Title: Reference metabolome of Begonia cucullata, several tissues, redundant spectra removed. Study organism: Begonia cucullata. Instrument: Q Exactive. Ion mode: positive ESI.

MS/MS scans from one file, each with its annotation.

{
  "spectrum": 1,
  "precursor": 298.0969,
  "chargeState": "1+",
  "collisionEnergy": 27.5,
  "peaks": [[61.0115, 5, "C2H5S+"], [136.0619, 100, "C5H6N5+ protonated adenine"], [298.0970, 5, "C11H16N5O3S+ (precursor)"]]
}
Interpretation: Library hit: 5'-methylthioadenosine; C11H15N5O3S; [M+H]+; CSCC1OC(n2cnc3c(N)ncnc32)C(O)C1O. Class: Nucleosides, nucleotides, and analogues / 5-deoxyribonucleosides.

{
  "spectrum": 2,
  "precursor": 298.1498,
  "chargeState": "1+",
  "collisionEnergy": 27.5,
  "peaks": [[69.0343, 17, "C4H5O+"], [73.0656, 18, "C4H9O+"], [85.0291, 100, "C4H5O2+"], [97.0290, 23, "C5H5O2+"], [101.0602, 36, "C5H9O2+"], [119.0707, 27, "C5H11O3+"], [127.0393, 25, "C6H7O3+"], [136.0618, 54], [136.0756, 13], [145.0497, 54, "C6H9O4+"]]
}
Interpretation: Likely formula C11H20O8 ([M+NH4]+, ion C11H24NO8+). Likely class: Fatty Acyls. (p = 0.96)

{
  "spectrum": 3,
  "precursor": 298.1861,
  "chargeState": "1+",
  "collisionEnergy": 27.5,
  "peaks": [[57.0708, 28, "C4H9+"], [62.0609, 5], [63.0450, 19, "C2H7O2+"], [70.0660, 11], [85.0291, 19, "C4H5O2+"], [97.0289, 7, "C5H5O2+"], [105.0704, 7, "C8H9+"], [119.1070, 100, "C6H15O2+"], [136.0620, 49], [145.1011, 7, "C11H13+"]]
}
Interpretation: Likely formula C12H24O7 ([M+NH4]+, ion C12H28NO7+). (p = 0.94).
Structure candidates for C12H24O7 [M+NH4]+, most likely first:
  0.20 2-(2-butoxyethoxy)-6-(hydroxymethyl)oxane-3,4,5-triol, CCCCOCCOC1OC(CO)C(O)C(O)C1O (in silico)
  0.80 something else

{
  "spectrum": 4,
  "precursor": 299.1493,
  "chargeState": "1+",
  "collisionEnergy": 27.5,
  "peaks": [[69.0343, 100, "C4H5O+"], [83.0499, 32, "C5H7O+"], [85.0291, 31, "C4H5O2+"], [91.0549, 14, "C7H7+"], [107.0860, 96, "C8H11+"], [111.0444, 24, "C6H7O2+"], [129.0548, 40, "C6H9O3+"], [135.0806, 92, "C9H11O+"], [147.0652, 20, "C6H11O4+"], [165.0764, 17, "C6H13O5+"]]
}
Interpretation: Likely formula C15H22O6 ([M+H]+, ion C15H23O6+). (p = 0.98).
Structure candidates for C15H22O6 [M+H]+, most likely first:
  0.14 Cc1ccc(C2OCC(O)C(C(O)C(O)CO)O2)cc1C
  0.11 Cc1ccc(C2OC(CO)C(O)C(C(O)CO)O2)cc1C
  0.05 Cc1ccc(C2OCC(O)C(C(O)C(O)CO)O2)c(C)c1
  0.70 something else

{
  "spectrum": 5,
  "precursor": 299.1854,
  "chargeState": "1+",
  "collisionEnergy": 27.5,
  "peaks": [[67.0551, 58, "C5H7+"], [79.0550, 85, "C6H7+"], [81.0706, 45, "C6H9+"], [91.0549, 68, "C7H7+"], [93.0705, 96, "C7H9+"], [105.0704, 51, "C8H9+"], [147.1169, 54, "C11H15+"], [171.1170, 42, "C13H15+"], [207.1381, 30, "C13H19O2+ (C3H8O3 lost)"], [281.1749, 100, "C16H25O4+ (H2O lost)"]]
}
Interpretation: Ion formula C16H27O5+; adduct and structure open. (p = 0.99)

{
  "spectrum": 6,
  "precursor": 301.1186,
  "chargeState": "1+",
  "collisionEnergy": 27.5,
  "peaks": [[198.0788, 16, "C12H10N2O+•"], [212.0938, 13], [213.1026, 21, "C13H13N2O+ (C3H4O3 lost)"], [226.0740, 39, "C13H10N2O2+•"], [229.0978, 17, "C13H13N2O2+ (C3H4O2 lost)"], [240.0895, 19, "C14H12N2O2+•"], [241.0974, 100, "C14H13N2O2+ (C2H4O2 lost)"], [255.1130, 31, "C15H15N2O2+ (CH2O2 lost)"], [283.1079, 97, "C16H15N2O3+ (H2O lost)"], [301.1154, 19, "C16H17N2O4+ (precursor)"]]
}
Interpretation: Likely formula C16H16N2O4 ([M+H]+, ion C16H17N2O4+). (p = 0.88).
Structure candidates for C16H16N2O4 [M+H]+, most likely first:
  0.15 C=CC1=C(C)C(=CC2=NC(=O)C(CCC(=O)O)=C2C)NC1=O
  0.85 something else

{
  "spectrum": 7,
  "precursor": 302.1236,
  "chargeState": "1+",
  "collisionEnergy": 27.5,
  "peaks": [[85.0291, 87, "C4H5O2+"], [97.0290, 42, "C5H5O2+"], [136.0759, 20, "C8H10NO+"], [140.0708, 52, "C7H10NO2+"], [145.0497, 18, "C6H9O4+"], [152.0707, 20, "C8H10NO2+"], [164.0708, 23, "C9H10NO2+"], [178.0864, 19, "C10H12NO2+"], [182.0814, 100, "C9H12NO3+"], [206.0814, 46, "C11H12NO3+ (C2H8O4 lost)"]]
}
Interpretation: Ion formula C13H20NO7+; adduct and structure open. (p = 0.99)

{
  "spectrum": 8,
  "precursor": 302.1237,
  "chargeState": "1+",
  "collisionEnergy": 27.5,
  "peaks": [[85.0291, 84, "C4H5O2+"], [97.0290, 44, "C5H5O2+"], [127.0393, 18, "C6H7O3+"], [136.0759, 19, "C8H10NO+"], [140.0708, 54, "C7H10NO2+"], [152.0709, 19, "C8H10NO2+"], [164.0709, 23, "C9H10NO2+"], [178.0867, 19, "C10H12NO2+"], [182.0815, 100, "C9H12NO3+"], [206.0815, 44, "C11H12NO3+ (C2H8O4 lost)"]]
}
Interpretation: Ion formula C13H20NO7+; adduct and structure open. (p = 0.99)

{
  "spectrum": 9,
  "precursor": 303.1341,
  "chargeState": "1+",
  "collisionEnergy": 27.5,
  "peaks": [[138.0551, 23, "C7H8NO2+"], [138.0913, 9, "C8H12NO+"], [153.0183, 7, "C7H5O4+"], [166.0501, 36, "C8H8NO3+"], [229.0499, 6, "C13H9O4+ (C3H10N2 lost)"], [257.1286, 11, "C15H17N2O2+ (CH2O2 lost)"], [272.1156, 12, "C15H16N2O3+•"], [274.0949, 8, "C14H14N2O4+•"], [285.1235, 18, "C16H17N2O3+ (H2O lost)"], [303.1338, 100, "C16H19N2O4+ (precursor)"]]
}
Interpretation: Likely formula C16H18N2O4 ([M+H]+, ion C16H19N2O4+). (p = 0.82)

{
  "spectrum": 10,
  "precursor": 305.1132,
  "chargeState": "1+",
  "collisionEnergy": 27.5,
  "peaks": [[130.0653, 71, "C9H8N+"], [132.0809, 33, "C9H10N+"], [146.0601, 22, "C9H8NO+"], [159.0918, 57, "C10H11N2+"], [170.0600, 27, "C11H8NO+"], [185.0711, 52, "C11H9N2O+"], [188.0706, 30, "C11H10NO2+"], [200.0705, 14, "C12H10NO2+"], [227.0815, 62, "C13H11N2O2+ (C2H6O3 lost)"], [259.1078, 100, "C14H15N2O3+ (CH2O2 lost)"]]
}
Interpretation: Likely formula C15H16N2O5 ([M+H]+, ion C15H17N2O5+). Likely class: Carboxylic acids and derivatives. (p = 1.00).
Structure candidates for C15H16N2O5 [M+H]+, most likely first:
  0.17 COC(=O)CC(=O)NC(Cc1c[nH]c2ccccc12)C(=O)O (in silico)
  0.83 something else

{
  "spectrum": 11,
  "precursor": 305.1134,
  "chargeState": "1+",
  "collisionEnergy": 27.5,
  "peaks": [[130.0654, 36, "C9H8N+"], [132.0811, 32, "C9H10N+"], [159.0919, 83, "C10H11N2+"], [160.0759, 30, "C10H10NO+"], [170.0602, 30, "C11H8NO+"], [184.0757, 17, "C12H10NO+"], [185.0712, 44, "C11H9N2O+"], [202.0863, 32, "C12H12NO2+"], [227.0818, 40], [245.0924, 100, "C13H13N2O3+ (C2H4O2 lost)"]]
}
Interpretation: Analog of 3-hydroxybutyroyl tryptophan (CC(O)CC(=O)NC(Cc1c[nH]c2ccccc12)C(=O)O); mass difference +13.9793, +O -H2. Formula C15H16N2O5, [M+H]+. The formula is firmer than the structure.

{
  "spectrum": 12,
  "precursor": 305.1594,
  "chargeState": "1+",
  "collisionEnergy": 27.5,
  "peaks": [[69.0707, 29, "C5H9+"], [97.0653, 25, "C6H9O+"], [125.0599, 32, "C7H9O2+"], [149.0599, 24, "C9H9O2+"], [158.0603, 23], [187.1117, 26, "C13H15O+"], [205.1225, 43, "C13H17O2+"], [233.1172, 79, "C14H17O3+ (H8O4 lost)"], [251.1279, 100, "C14H19O4+ (3 H2O lost)"], [269.1383, 68, "C14H21O5+ (2 H2O lost)"]]
}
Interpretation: Likely formula C14H24O7 ([M+H]+, ion C14H25O7+). (p = 0.97)

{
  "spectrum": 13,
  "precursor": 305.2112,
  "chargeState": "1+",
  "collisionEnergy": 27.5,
  "peaks": [[81.0706, 71, "C6H9+"], [85.0655, 35, "C5H9O+"], [93.0705, 39, "C7H9+"], [105.0704, 38, "C8H9+"], [107.0859, 39, "C8H11+"], [109.0652, 35, "C7H9O+"], [113.0601, 69, "C6H9O2+"], [119.0860, 42, "C9H11+"], [273.1851, 67, "C18H25O2+ (CH4O lost)"], [305.2112, 100, "C19H29O3+ (precursor)"]]
}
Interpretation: Ion formula C19H29O3+; adduct and structure open. (p = 1.00)

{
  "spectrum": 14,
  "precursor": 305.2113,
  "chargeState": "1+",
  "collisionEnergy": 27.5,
  "peaks": [[55.0551, 26, "C4H7+"], [67.0551, 25, "C5H7+"], [79.0550, 45, "C6H7+"], [81.0706, 81, "C6H9+"], [91.0549, 27, "C7H7+"], [93.0705, 27, "C7H9+"], [119.0859, 46, "C9H11+"], [121.0651, 36, "C8H9O+"], [273.1849, 49, "C18H25O2+ (CH4O lost)"], [305.2115, 100, "C19H29O3+ (precursor)"]]
}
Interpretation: Ion formula C19H29O3+; adduct and structure open. (p = 1.00)

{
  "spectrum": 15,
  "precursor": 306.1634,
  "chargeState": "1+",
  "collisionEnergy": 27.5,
  "peaks": [[57.0708, 100, "C4H9+"], [59.9911, 12, "CH2NS+"], [86.0607, 18, "C4H8NO+"], [106.0656, 65, "C7H8N+"], [116.0532, 46, "C5H10NS+"], [137.0597, 8], [145.0431, 11, "C5H9N2OS+"], [201.1058, 76, "C9H17N2OS+"], [208.0540, 5, "C9H10N3OS+ (C7H14 lost)"], [306.1633, 10, "C16H24N3OS+ (precursor)"]]
}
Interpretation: Putatively buprofezin (C16H23N3OS, [M+H]+): CC(C)N1C(=O)N(c2ccccc2)CSC1=NC(C)(C)C A positional isomer or stereoisomer could give the same spectrum.

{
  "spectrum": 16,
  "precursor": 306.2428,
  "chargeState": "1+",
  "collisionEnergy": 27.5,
  "peaks": [[81.0707, 19, "C6H9+"], [93.0706, 19, "C7H9+"], [95.0498, 19, "C6H7O+"], [95.0861, 34, "C7H11+"], [109.0652, 31, "C7H9O+"], [137.0598, 25, "C8H9O2+"], [165.1277, 100, "C11H17O+"], [191.1432, 16, "C13H19O+"], [289.2164, 56, "C19H29O2+ (NH3 lost)"], [306.2431, 77, "C19H32NO2+ (precursor)"]]
}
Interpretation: Best ion formula, uncertain: C19H32NO2+. (p = 0.90)

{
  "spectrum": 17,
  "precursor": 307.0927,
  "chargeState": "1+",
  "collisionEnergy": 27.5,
  "peaks": [[103.0395, 11, "C4H7O3+"], [127.0393, 12, "C6H7O3+"], [130.0653, 95, "C9H8N+"], [132.0446, 24, "C8H6NO+"], [157.0762, 85, "C10H9N2+"], [158.0602, 100, "C10H8NO+"], [175.0868, 52, "C10H11N2O+"], [243.0767, 12, "C13H11N2O3+ (CH2O2 + H2O lost)"], [261.0871, 55, "C13H13N2O4+ (CH2O2 lost)"], [289.0818, 16, "C14H13N2O5+ (H2O lost)"]]
}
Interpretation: Likely formula C14H14N2O6 ([M+H]+, ion C14H15N2O6+). (p = 0.97)

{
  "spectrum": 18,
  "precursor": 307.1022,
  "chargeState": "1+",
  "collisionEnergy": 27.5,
  "peaks": [[69.0343, 27, "C4H5O+"], [81.0342, 29, "C5H5O+"], [85.0291, 76, "C4H5O2+"], [97.0290, 21, "C5H5O2+"], [99.0446, 43, "C5H7O2+"], [103.0394, 82, "C4H7O3+"], [109.0288, 21, "C6H5O2+"], [127.0392, 100, "C6H7O3+"], [145.0497, 25, "C6H9O4+"], [187.0601, 12, "C8H11O5+"]]
}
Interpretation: Ion formula C12H19O9+; adduct and structure open. (p = 1.00)

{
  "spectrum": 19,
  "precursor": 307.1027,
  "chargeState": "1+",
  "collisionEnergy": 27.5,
  "peaks": [[69.0344, 25, "C4H5O+"], [81.0343, 27, "C5H5O+"], [85.0292, 84, "C4H5O2+"], [97.0290, 24, "C5H5O2+"], [99.0446, 44, "C5H7O2+"], [103.0395, 80, "C4H7O3+"], [109.0290, 22, "C6H5O2+"], [127.0393, 100, "C6H7O3+"], [145.0497, 29, "C6H9O4+"], [187.0604, 16, "C8H11O5+"]]
}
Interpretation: Ion formula C12H19O9+; adduct and structure open. (p = 1.00)

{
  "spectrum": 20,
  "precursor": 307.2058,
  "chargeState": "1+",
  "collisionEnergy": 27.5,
  "peaks": [[81.0706, 33, "C6H9+"], [95.0496, 38, "C6H7O+"], [105.0704, 56, "C8H9+"], [119.0859, 48, "C9H11+"], [133.1014, 79, "C10H13+"], [143.0857, 49, "C11H11+"], [145.1013, 36, "C11H13+"], [157.1014, 41, "C12H13+"], [197.1324, 39, "C15H17+"], [307.2054, 100, "C22H27O+ (precursor)"]]
}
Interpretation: Best ion formula, uncertain: C22H27O+. (p = 0.81)

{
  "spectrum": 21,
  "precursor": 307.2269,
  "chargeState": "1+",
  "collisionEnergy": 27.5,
  "peaks": [[55.0552, 9, "C4H7+"], [67.0551, 8, "C5H7+"], [69.0708, 9, "C5H9+"], [81.0706, 20, "C6H9+"], [93.0705, 10, "C7H9+"], [95.0862, 10, "C7H11+"], [109.0653, 75, "C7H9O+"], [251.1645, 19], [289.2164, 11, "C19H29O2+ (H2O lost)"], [307.2270, 100, "C19H31O3+ (precursor)"]]
}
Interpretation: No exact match. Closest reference: FA 18:3;O2 ([M+H-H2O]+ 293.2111), shifted by +14.0157 (+CH2). That gives C19H31O3+. Probably one more CH2 (methylated form or homolog); the site is not known. The formula is firmer than the structure.

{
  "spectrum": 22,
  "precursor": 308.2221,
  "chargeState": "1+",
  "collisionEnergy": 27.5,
  "peaks": [[122.0365, 5], [137.0598, 100, "C8H9O2+"], [184.1698, 3, "C11H22NO+"]]
}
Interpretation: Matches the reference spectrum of Dihydrocapsaicin. Formula C18H29NO3, ion [M+H]+, structure COc1cc(CNC(=O)CCCCCCC(C)C)ccc1O. The isomer n-vanillyldecanamide (CCCCCCCCCC(=O)NCc1ccc(O)c(OC)c1) fits about as well. Compound class: Benzenoids / Phenols.

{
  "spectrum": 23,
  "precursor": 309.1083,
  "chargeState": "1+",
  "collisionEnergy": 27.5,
  "peaks": [[70.0296, 10, "C3H4NO+"], [88.0400, 37, "C3H6NO2+"], [94.0657, 32, "C6H8N+"], [101.0238, 9], [118.0503, 26, "C4H8NO3+"], [120.0447, 9, "C7H6NO+"], [146.0602, 100, "C9H8NO+"], [174.0552, 40, "C10H8NO2+"], [188.0554, 13, "C7H10NO5+"], [216.0504, 17, "C8H10NO6+ (C6H7N lost)"]]
}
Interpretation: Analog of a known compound (CC(=O)NC(CC(=O)c1ccccc1N)C(=O)O); mass difference +58.0055, +C2H2O2. Ion C14H17N2O6+, neutral C14H16N2O6. The scaffold is a hypothesis.

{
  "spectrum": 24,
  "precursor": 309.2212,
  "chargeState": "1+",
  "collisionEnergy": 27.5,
  "peaks": [[79.0551, 20, "C6H7+"], [81.0706, 31, "C6H9+"], [93.0706, 41, "C7H9+"], [95.0498, 21, "C6H7O+"], [105.0704, 53, "C8H9+"], [119.0860, 25, "C9H11+"], [121.1015, 100, "C9H13+"], [133.1015, 20, "C10H13+"], [145.1015, 20, "C11H13+"], [309.2203, 21, "C22H29O+ (precursor)"]]
}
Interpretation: Ion formula C22H29O+; adduct and structure open. (p = 0.97).
Structure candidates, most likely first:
  0.19 CC(C=CC=C(C)C=CC1C(C)=CC(O)CC1(C)C)=CC=CC=O as [M+H-H2O]+
  0.11 CC(C=CC=C(C)C=CC=CC1=C(C)C=CCC1(C)C)=CC=O as [M+H]+
  0.04 2,6,11,15-tetramethyloctadeca-2,4,6,8,10,12,14,16-octaenal, CC=CC(C)=CC=CC(C)=CC=CC=C(C)C=CC=C(C)C=O as [M+H]+
  0.66 something else

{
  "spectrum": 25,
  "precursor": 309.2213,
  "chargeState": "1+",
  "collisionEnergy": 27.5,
  "peaks": [[81.0706, 39, "C6H9+"], [93.0705, 52, "C7H9+"], [95.0499, 38, "C6H7O+"], [95.0861, 39, "C7H11+"], [105.0703, 67, "C8H9+"], [119.0859, 52, "C9H11+"], [121.1015, 53, "C9H13+"], [133.1013, 38, "C10H13+"], [145.1013, 43, "C11H13+"], [309.2214, 100, "C22H29O+ (precursor)"]]
}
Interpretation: Ion formula C22H29O+; adduct and structure open. (p = 0.97)

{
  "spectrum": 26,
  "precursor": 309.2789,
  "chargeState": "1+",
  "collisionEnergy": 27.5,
  "peaks": [[67.0551, 19, "C5H7+"], [69.0708, 47, "C5H9+"], [81.0707, 87, "C6H9+"], [93.0705, 21, "C7H9+"], [95.0862, 32, "C7H11+"], [107.0861, 15, "C8H11+"], [109.1017, 14, "C8H13+"], [111.1173, 15, "C8H15+"], [123.1172, 100, "C9H15+"], [153.1275, 19, "C10H17O+"]]
}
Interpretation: Ion formula C20H37O2+; adduct and structure open. (p = 1.00)

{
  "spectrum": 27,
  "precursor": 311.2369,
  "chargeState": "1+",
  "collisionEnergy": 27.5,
  "peaks": [[69.0707, 53, "C5H9+"], [81.0707, 43, "C6H9+"], [93.0705, 100, "C7H9+"], [95.0498, 61, "C6H7O+"], [95.0862, 98, "C7H11+"], [105.0703, 67, "C8H9+"], [107.0860, 48, "C8H11+"], [119.0859, 61, "C9H11+"], [121.1015, 50, "C9H13+"], [159.1171, 50, "C12H15+"]]
}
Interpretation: Ion formula C22H31O+; adduct and structure open. (p = 0.99).
Structure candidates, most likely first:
  0.07 Desogestrel, C#CC1(O)CCC2C3CCC4=CCCCC4C3C(=C)CC21CC as [M+H]+
  0.07 CC(C=CC=C(C)C1=CC2=C(C)CCCC2(C)CCC1)=CC=O as [M+H]+
  0.06 CC(C=CC=C(C)C1=CC2=C(CCC1)CCCC2(C)C)=CC=O as [M+H]+
  0.04 CC12Cc3cocc3CC1CCC1C2CCC2(C)C1CCC2(C)O as [M+H-H2O]+
  0.76 something else

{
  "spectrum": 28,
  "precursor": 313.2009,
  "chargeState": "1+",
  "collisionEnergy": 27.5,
  "peaks": [[119.0859, 16, "C9H11+"], [123.0807, 25, "C8H11O+"], [147.0805, 22, "C10H11O+"], [151.0755, 69, "C9H11O2+"], [193.0862, 41], [207.1381, 32, "C13H19O2+"], [231.1379, 20, "C15H19O2+ (C2H10O3 lost)"], [249.1486, 100, "C15H21O3+ (C2H8O2 lost)"], [281.1749, 23, "C16H25O4+ (CH4O lost)"], [313.2008, 45, "C17H29O5+ (precursor)"]]
}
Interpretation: Ion formula C17H29O5+; adduct and structure open. (p = 0.93)

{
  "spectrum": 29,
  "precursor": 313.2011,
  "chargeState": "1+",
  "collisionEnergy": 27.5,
  "peaks": [[119.0859, 14, "C9H11+"], [123.0807, 23, "C8H11O+"], [147.0805, 21, "C10H11O+"], [151.0755, 66, "C9H11O2+"], [193.0862, 40], [207.1380, 25, "C13H19O2+"], [231.1381, 17, "C15H19O2+ (C2H10O3 lost)"], [249.1488, 100, "C15H21O3+ (C2H8O2 lost)"], [281.1748, 22, "C16H25O4+ (CH4O lost)"], [313.2015, 35, "C17H29O5+ (precursor)"]]
}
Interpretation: Ion formula C17H29O5+; adduct and structure open. (p = 0.93)

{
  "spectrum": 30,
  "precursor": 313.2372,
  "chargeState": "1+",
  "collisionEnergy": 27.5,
  "peaks": [[55.0552, 11, "C4H7+"], [67.0551, 17, "C5H7+"], [79.0549, 12, "C6H7+"], [81.0705, 18, "C6H9+"], [85.1018, 11, "C6H13+"], [93.0705, 12, "C7H9+"], [109.1016, 11, "C8H13+"], [165.1275, 15, "C11H17O+"], [277.2163, 30, "C18H29O2+ (2 H2O lost)"], [295.2269, 100, "C18H31O3+ (H2O lost)"]]
}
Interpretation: Ion formula C18H33O4+; adduct and structure open. (p = 1.00)

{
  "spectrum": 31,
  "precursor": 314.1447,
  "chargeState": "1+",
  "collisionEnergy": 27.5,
  "peaks": [[69.0343, 4], [71.0500, 13, "C4H7O+"], [84.0451, 8], [85.0291, 16, "C4H5O2+"], [89.0604, 100, "C4H9O2+"], [97.0289, 6, "C5H5O2+"], [99.0446, 4], [130.0504, 4], [135.0654, 38, "C5H11O4+"], [136.0618, 7]]
}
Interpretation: Likely formula C11H20O9 ([M+NH4]+, ion C11H24NO9+). (p = 0.99)

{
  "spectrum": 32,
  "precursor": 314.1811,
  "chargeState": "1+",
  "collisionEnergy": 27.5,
  "peaks": [[72.0816, 3], [73.0656, 54, "C4H9O+"], [85.0291, 11, "C4H5O2+"], [89.0604, 22, "C4H9O2+"], [97.0288, 4, "C5H5O2+"], [116.0709, 3], [117.0912, 4, "C6H13O2+"], [135.1017, 100, "C6H15O3+"], [136.0619, 4], [152.0704, 3]]
}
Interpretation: Likely formula C12H24O8 ([M+NH4]+, ion C12H28NO8+). Likely class: Organooxygen compounds. (p = 0.98).
Structure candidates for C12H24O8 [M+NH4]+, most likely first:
  0.18 CCOCCOCCOC1OC(CO)C(O)C(O)C1O (in silico)
  0.82 something else

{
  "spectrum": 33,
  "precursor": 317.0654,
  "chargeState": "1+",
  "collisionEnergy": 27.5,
  "peaks": [[153.0183, 16, "C7H5O4+"], [228.0417, 3, "C13H8O4+•"], [229.0497, 6, "C13H9O4+ (C3H4O3 lost)"], [245.0448, 3, "C13H9O5+ (C3H4O2 lost)"], [246.0523, 3, "C13H10O5+•"], [257.0446, 4, "C14H9O5+ (C2H4O2 lost)"], [274.0471, 6, "C14H10O6+•"], [285.0393, 7, "C15H9O6+ (CH4O lost)"], [302.0421, 20, "C15H10O7+•"], [317.0655, 100, "C16H13O7+ (precursor)"]]
}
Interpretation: Ion formula C16H13O7+; adduct and structure open. Likely class: Flavonoids. (p = 1.00)

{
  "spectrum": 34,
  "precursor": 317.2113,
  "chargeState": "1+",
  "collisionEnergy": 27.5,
  "peaks": [[67.0551, 42, "C5H7+"], [81.0706, 31, "C6H9+"], [95.0498, 35, "C6H7O+"], [105.0704, 35, "C8H9+"], [107.0860, 53, "C8H11+"], [109.1016, 64, "C8H13+"], [119.0858, 51, "C9H11+"], [137.0962, 39, "C9H13O+"], [151.0757, 39, "C9H11O2+"], [317.2109, 100, "C20H29O3+ (precursor)"]]
}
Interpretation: Likely formula C20H28O3 ([M+H]+, ion C20H29O3+). (p = 0.77).
Structure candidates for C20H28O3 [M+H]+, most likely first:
  0.18 hydroxyretinoate, CC(C=CC1=C(C)C(O)CCC1(C)C)=CC=CC(C)=CC(=O)O
  0.07 CC(C=CC1=C(C)C(=O)C(O)CC1(C)C)=CC=CC(C)=CCO
  0.05 CC(C=CC=C(C)C=CC(=O)C1(C)CC(O)CC1(C)C)=CC=O
  0.03 CC(C=CC=C(C)C=CC12OC1(C)CC(O)CC2(C)C)=CC=O (in silico)
  0.67 something else

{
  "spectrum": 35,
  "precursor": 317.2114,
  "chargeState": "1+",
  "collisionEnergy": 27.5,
  "peaks": [[67.0551, 42, "C5H7+"], [81.0707, 23, "C6H9+"], [95.0497, 24, "C6H7O+"], [107.0860, 34, "C8H11+"], [109.1016, 83, "C8H13+"], [119.0859, 48, "C9H11+"], [123.0808, 16, "C8H11O+"], [137.0963, 65, "C9H13O+"], [151.0755, 38, "C9H11O2+"], [317.2113, 100, "C20H29O3+ (precursor)"]]
}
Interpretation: Likely formula C20H28O3 ([M+H]+, ion C20H29O3+). (p = 0.79).
Structure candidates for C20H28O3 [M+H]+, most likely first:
  0.18 hydroxyretinoate, CC(C=CC1=C(C)C(O)CCC1(C)C)=CC=CC(C)=CC(=O)O
  0.07 CC(C=CC1=C(C)C(=O)C(O)CC1(C)C)=CC=CC(C)=CCO
  0.05 CC(C=CC=C(C)C=CC(=O)C1(C)CC(O)CC1(C)C)=CC=O
  0.03 CC(C=CC=C(C)C=CC12OC1(C)CC(O)CC2(C)C)=CC=O (in silico)
  0.67 something else

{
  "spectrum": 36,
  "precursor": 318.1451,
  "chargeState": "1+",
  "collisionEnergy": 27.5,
  "peaks": [[70.0660, 100, "C4H8N+"], [72.0815, 5, "C4H10N+"], [130.0655, 11, "C9H8N+"], [157.0762, 13, "C10H9N2+"], [158.0604, 10, "C10H8NO+"], [175.0869, 15, "C10H11N2O+"], [203.0816, 6, "C11H11N2O2+"], [221.0924, 21, "C11H13N2O3+ (C5H7NO lost)"], [300.1346, 12, "C16H18N3O3+ (H2O lost)"], [318.1460, 15, "C16H20N3O4+ (precursor)"]]
}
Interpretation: Likely formula C16H19N3O4 ([M+H]+, ion C16H20N3O4+). Likely class: Carboxylic acids and derivatives. (p = 0.95).
Structure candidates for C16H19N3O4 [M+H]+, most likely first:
  0.20 O=C(O)C(CC1C(=O)Nc2ccccc21)NC(=O)C1CCCN1 (in silico)
  0.80 something else

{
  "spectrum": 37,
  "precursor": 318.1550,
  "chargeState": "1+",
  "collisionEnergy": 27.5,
  "peaks": [[69.0343, 4], [85.0291, 8, "C4H5O2+"], [86.0971, 5, "C5H12N+"], [97.0291, 4], [110.0604, 5, "C6H8NO+"], [110.0967, 3], [126.0916, 9, "C7H12NO+"], [138.0914, 21, "C8H12NO+"], [156.1021, 100, "C8H14NO2+"], [318.1552, 4, "C14H24NO7+ (precursor)"]]
}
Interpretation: Likely formula C14H23NO7 ([M+H]+, ion C14H24NO7+). (p = 0.98)

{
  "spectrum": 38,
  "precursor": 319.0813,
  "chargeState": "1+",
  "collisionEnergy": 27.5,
  "peaks": [[119.0495, 7, "C8H7O+"], [123.0443, 19, "C7H7O2+"], [147.0442, 21, "C9H7O2+"], [165.0185, 15, "C8H5O4+"], [165.0548, 12, "C9H9O3+"], [167.0341, 100, "C8H7O4+"], [183.0289, 4], [319.0814, 6, "C16H15O7+ (precursor)"]]
}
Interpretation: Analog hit: 3`,4,4`,5,7-Pentahydroxyflavan | Oc1cc(O)c2c(c1)OC(c1ccc(O)c(O)c1)CC2O | [M+H]+ | delta +27.9949 | +CO. Likely C16H14O7, observed as [M+H]+. The formula is firmer than the structure.
